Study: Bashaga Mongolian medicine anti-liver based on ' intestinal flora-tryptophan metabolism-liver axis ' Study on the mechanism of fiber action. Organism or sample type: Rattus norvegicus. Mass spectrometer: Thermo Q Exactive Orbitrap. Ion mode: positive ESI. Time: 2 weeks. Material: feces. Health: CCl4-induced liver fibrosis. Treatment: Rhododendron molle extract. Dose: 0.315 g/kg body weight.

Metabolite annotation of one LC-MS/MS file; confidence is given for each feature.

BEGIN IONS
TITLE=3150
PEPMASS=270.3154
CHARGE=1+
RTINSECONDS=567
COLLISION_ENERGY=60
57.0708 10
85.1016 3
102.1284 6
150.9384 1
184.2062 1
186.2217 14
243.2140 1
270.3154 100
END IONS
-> Composition C18H40N+; not identified further. Class: Organonitrogen compounds.

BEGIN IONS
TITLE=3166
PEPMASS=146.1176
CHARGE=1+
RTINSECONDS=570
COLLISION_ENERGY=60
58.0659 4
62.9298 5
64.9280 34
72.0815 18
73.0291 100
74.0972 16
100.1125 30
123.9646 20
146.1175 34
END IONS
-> Composition C7H16NO2+; not identified further.

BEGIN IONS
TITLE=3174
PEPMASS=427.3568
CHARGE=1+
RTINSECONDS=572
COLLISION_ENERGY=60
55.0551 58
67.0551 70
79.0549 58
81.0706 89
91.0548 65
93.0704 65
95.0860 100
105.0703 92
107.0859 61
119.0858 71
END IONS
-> Formula only (level 4): ion C29H47O2+; adduct uncertain.

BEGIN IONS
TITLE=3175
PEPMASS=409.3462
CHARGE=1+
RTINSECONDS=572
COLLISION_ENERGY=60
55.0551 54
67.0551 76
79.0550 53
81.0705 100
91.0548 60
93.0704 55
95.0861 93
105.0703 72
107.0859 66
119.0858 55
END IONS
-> Composition C29H45O+; not identified further.

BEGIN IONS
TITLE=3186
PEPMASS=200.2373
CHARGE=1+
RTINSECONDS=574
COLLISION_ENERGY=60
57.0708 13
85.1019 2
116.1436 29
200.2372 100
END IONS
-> Composition C13H30N+; not identified further. Class: Organonitrogen compounds.

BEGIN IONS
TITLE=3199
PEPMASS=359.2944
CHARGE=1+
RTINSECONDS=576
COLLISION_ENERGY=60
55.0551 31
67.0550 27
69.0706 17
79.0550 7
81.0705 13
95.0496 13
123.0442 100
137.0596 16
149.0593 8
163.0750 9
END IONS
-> Composition C24H39O2+; not identified further.
Possible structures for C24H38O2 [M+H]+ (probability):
- 2-[(Z)-octadec-9-enyl]cyclohexa-2,5-diene-1,4-dione, CCCCCCCCC=CCCCCCCCCC1=CC(=O)C=CC1=O, p=0.14
- CCCCCCC=CCC=CCCCCCCCc1cc(O)cc(O)c1 (in silico), p=0.09
- 4-octadeca-9,12-dienylbenzene-1,2-diol, CCCCCC=CCC=CCCCCCCCCc1ccc(O)c(O)c1, p=0.05
- not listed, p=0.72

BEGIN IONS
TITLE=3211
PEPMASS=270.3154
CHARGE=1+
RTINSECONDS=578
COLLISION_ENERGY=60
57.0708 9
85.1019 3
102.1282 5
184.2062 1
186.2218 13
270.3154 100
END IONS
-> Composition C18H40N+; not identified further.

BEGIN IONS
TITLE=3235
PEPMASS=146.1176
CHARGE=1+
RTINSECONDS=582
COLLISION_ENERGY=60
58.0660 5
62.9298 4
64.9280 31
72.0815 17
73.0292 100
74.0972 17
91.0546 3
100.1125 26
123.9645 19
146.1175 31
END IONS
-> Composition C7H16NO2+; not identified further.

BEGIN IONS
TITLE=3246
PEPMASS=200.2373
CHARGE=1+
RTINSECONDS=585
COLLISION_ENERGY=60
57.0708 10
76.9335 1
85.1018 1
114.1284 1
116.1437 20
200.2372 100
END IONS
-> Composition C13H30N+; not identified further.

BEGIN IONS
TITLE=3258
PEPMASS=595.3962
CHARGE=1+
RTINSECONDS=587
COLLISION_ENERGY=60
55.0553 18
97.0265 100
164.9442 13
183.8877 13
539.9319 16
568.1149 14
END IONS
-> Unknown.

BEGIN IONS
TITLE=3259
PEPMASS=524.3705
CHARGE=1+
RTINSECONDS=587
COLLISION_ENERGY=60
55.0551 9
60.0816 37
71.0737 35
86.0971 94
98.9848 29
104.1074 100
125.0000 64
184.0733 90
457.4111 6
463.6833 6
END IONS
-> Level 3: LPC 18:0 | C26H54NO7P | [M+H]+.

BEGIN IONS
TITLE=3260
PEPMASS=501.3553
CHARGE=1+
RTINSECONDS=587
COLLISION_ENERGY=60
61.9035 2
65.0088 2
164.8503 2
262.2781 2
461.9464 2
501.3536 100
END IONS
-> Not annotated.

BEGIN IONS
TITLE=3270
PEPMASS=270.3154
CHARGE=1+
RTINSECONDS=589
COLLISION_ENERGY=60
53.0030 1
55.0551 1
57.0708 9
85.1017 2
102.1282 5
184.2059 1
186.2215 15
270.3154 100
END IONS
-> Composition C18H40N+; not identified further.

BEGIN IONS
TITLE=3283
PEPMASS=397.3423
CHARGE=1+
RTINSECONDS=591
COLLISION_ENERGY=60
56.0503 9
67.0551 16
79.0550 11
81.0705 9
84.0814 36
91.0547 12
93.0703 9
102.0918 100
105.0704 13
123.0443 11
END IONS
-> Ion C23H45N2O3+; neutral C23H44N2O3, RDBE 3; structure open.

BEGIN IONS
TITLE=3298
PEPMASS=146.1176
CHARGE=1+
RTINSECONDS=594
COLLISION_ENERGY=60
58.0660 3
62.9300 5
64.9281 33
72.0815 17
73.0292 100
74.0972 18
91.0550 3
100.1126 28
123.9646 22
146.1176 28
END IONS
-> Composition C7H16NO2+; not identified further.

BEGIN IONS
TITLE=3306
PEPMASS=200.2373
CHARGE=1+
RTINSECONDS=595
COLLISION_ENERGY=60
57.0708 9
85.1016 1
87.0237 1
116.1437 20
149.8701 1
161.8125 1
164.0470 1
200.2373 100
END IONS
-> Composition C13H30N+; not identified further.

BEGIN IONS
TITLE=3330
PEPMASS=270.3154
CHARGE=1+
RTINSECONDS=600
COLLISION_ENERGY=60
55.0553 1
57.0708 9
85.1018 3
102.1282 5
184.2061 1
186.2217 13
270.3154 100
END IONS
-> Composition C18H40N+; not identified further.

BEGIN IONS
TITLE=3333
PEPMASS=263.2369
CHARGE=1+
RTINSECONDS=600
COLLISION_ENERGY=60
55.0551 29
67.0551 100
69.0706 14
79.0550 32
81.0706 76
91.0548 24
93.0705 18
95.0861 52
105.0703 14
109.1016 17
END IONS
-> Composition C18H31O+; not identified further. Possibly formed in the source.

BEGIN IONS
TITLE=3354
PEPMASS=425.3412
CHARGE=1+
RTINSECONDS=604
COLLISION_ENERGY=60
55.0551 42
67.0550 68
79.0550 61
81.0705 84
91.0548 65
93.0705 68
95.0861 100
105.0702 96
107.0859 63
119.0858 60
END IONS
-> Composition C29H45O2+; not identified further.

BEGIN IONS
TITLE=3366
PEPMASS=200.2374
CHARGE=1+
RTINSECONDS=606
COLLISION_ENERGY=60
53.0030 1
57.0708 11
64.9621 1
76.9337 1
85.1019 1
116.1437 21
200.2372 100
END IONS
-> Composition C13H30N+; not identified further.

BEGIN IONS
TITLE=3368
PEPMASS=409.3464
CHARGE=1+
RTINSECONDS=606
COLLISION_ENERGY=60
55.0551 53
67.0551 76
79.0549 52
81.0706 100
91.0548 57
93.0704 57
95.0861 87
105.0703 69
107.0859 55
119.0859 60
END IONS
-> Composition C29H45O+; not identified further.

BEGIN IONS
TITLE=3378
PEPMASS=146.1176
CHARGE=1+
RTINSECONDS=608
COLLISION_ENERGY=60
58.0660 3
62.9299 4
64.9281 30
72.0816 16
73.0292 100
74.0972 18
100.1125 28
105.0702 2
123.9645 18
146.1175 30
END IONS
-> Composition C7H16NO2+; not identified further.

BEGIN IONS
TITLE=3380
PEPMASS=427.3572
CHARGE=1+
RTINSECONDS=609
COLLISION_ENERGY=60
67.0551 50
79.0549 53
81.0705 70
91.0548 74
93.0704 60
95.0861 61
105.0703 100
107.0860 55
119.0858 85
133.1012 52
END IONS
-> Composition C29H47O2+; not identified further. Class: Prenol lipids.

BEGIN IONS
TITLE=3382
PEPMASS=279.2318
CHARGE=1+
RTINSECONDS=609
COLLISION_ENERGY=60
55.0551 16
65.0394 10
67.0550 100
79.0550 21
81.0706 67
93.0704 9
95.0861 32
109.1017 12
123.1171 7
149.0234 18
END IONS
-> Composition C18H31O2+; not identified further.

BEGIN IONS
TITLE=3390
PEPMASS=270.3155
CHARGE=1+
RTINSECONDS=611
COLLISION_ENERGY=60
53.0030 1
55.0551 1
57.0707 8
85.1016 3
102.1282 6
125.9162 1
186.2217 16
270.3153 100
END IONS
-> Composition C18H40N+; not identified further.

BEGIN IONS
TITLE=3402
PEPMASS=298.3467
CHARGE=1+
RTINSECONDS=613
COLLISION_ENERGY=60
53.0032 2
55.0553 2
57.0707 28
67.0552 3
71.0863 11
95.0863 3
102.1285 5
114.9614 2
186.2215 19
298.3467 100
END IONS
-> Composition C20H44N+; not identified further.

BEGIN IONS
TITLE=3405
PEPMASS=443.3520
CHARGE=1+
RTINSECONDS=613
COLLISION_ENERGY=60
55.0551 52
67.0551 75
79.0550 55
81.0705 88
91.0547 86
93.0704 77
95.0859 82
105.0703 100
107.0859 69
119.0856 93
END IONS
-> Composition C29H47O3+; not identified further.

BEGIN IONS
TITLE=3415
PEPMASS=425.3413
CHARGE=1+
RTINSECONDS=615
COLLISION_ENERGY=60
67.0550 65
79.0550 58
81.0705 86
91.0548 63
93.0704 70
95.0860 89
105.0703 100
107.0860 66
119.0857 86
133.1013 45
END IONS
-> Composition C29H45O2+; not identified further.

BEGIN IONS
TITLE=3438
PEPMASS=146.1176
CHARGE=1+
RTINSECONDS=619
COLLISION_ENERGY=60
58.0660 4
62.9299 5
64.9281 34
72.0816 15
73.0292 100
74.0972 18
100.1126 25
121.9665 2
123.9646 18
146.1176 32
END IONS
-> Composition C7H16NO2+; not identified further.

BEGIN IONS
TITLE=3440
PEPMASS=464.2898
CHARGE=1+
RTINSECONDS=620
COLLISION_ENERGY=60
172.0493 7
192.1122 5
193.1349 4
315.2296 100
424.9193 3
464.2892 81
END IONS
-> Unknown.

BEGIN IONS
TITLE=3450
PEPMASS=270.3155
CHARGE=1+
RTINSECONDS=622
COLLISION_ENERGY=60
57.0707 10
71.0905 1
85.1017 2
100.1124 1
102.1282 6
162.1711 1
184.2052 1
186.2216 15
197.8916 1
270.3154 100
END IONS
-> Composition C18H40N+; not identified further. Class: Organonitrogen compounds.

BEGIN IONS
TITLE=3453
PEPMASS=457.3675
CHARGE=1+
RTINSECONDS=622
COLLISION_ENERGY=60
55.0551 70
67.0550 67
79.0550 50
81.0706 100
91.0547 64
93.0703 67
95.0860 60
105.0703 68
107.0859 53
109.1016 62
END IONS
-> C30H49O3+; most likely C30H48O3 as [M+H]+. No structure assigned. Class: Prenol lipids.

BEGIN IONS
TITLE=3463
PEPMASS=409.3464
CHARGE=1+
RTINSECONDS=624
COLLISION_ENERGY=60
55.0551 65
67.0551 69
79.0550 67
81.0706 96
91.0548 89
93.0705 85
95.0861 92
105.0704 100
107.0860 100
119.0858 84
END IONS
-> Composition C29H45O+; not identified further.

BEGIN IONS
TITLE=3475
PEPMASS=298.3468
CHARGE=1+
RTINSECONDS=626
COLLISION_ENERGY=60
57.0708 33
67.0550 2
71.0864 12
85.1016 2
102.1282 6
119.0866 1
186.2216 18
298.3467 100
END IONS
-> Composition C20H44N+; not identified further.

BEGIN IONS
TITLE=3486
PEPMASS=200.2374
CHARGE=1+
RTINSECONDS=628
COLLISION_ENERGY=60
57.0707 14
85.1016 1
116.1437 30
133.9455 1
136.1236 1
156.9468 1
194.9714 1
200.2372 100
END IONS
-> Composition C13H30N+; not identified further. Class: Organonitrogen compounds.

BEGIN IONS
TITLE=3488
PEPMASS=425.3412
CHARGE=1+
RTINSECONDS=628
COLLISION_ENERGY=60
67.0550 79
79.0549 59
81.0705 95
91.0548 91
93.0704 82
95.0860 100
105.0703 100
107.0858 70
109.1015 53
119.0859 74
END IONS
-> Composition C29H45O2+; not identified further.
Possible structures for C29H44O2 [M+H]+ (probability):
- C=C(C)C1CCC2(C=O)CCC3(C)C(CCC4C5(C)CCC(=O)C(C)C5CCC43C)C12, p=0.07
- CC1CCC2(C=O)CCC3(C)C(=CCC4C5(C)CCC(=O)C(C)(C)C5CCC43C)C2C1, p=0.07
- not listed, p=0.86

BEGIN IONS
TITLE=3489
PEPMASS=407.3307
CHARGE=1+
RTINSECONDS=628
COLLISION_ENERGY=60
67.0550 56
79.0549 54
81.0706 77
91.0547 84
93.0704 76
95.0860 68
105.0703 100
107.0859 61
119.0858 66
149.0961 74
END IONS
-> Composition C29H43O+; not identified further.

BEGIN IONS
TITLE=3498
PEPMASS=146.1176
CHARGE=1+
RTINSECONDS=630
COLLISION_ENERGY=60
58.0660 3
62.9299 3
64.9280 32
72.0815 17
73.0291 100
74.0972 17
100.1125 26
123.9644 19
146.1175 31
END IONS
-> Composition C7H16NO2+; not identified further.
